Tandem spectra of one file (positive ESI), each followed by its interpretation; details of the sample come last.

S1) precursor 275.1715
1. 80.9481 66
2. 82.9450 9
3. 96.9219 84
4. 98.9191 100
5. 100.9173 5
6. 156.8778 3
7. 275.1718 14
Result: Unassigned. tR 38 s.

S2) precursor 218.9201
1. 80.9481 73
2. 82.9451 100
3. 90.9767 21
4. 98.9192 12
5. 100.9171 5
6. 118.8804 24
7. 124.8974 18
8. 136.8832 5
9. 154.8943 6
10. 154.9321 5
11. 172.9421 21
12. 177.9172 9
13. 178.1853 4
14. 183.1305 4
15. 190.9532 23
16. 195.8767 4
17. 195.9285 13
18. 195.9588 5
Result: Unassigned. tR 38 s.

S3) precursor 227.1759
1. 83.0858 4
2. 100.1122 100 C6H14N+ loss of C6H9NO2
3. 168.1018 3
4. 209.0930 3
5. 209.1303 4
6. 209.1652 30 C12H21N2O+ loss of H2O
7. 227.1755 49 C12H23N2O2+ (precursor)
Result: The ion is C12H23N2O2+. (p = 1.00). tR 41 s.

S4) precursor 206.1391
1. 81.0338 4 C5H5O+ loss of C4H15NO3
2. 83.0494 4 C5H7O+ loss of C4H13NO3
3. 84.0446 4 C4H6NO+ loss of C5H14O3
4. 84.0810 4 C5H10N+ loss of C4H10O4
5. 85.0286 4 C4H5O2+ loss of C5H15NO2
6. 85.0650 7 C5H9O+ loss of C4H11NO3
7. 86.0602 4 C4H8NO+ loss of C5H12O3
8. 88.0759 23 C4H10NO+ loss of C5H10O3
9. 97.0287 4 C5H5O2+ loss of C4H15NO2
10. 98.0602 8 C5H8NO+ loss of C4H12O3
11. 99.0441 17 C5H7O2+ loss of C4H13NO2
12. 100.0757 4 C5H10NO+ loss of C4H10O3
13. 101.0596 4 C5H9O2+ loss of C4H11NO2
14. 111.0440 6 C6H7O2+ loss of C3H13NO2
15. 112.0758 11 C6H10NO+ loss of C3H10O3
16. 113.0598 31 C6H9O2+ loss of C3H11NO2
17. 114.0552 6
18. 114.0915 4 C6H12NO+ loss of C3H8O3
19. 116.0705 7 C5H10NO2+ loss of C4H10O2
20. 118.0864 14 C5H12NO2+ loss of C4H8O2
21. 126.0552 7 C6H8NO2+ loss of C3H12O2
22. 126.0915 6 C7H12NO+ loss of C2H8O3
23. 128.0707 13 C6H10NO2+ loss of C3H10O2
24. 132.1020 18 C6H14NO2+ loss of C3H6O2
25. 142.0864 4 C7H12NO2+ loss of C2H8O2
26. 146.0811 5 C6H12NO3+ loss of C3H8O
27. 156.0654 4
28. 156.1017 8 C8H14NO2+ loss of CH6O2
29. 164.9212 5
30. 164.9391 3
31. 170.0811 8
32. 174.1126 25 C8H16NO3+ loss of CH4O
33. 182.9495 6
34. 188.0926 7
35. 188.1273 12 C9H18NO3+ loss of H2O
36. 206.1386 100 C9H20NO4+ (precursor)
Result: The ion is C9H20NO4+. (p = 1.00). tR 43 s.

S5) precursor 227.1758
1. 83.0857 4
2. 100.1121 100 C6H14N+ loss of C6H9NO2
3. 209.1650 30 C12H21N2O+ loss of H2O
4. 227.1756 49 C12H23N2O2+ (precursor)
Result: The ion is C12H23N2O2+. (p = 1.00). tR 46 s.

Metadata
Source given for the study: environmental samples
Acquired on: Q Exactive
Preparation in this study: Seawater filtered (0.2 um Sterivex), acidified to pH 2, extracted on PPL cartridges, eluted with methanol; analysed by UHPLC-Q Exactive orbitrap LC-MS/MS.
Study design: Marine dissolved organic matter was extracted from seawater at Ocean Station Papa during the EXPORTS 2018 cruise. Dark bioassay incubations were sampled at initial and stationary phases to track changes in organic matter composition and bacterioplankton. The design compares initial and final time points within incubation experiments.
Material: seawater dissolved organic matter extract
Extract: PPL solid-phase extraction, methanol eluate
Setting: dark incubation experiment
Dataset: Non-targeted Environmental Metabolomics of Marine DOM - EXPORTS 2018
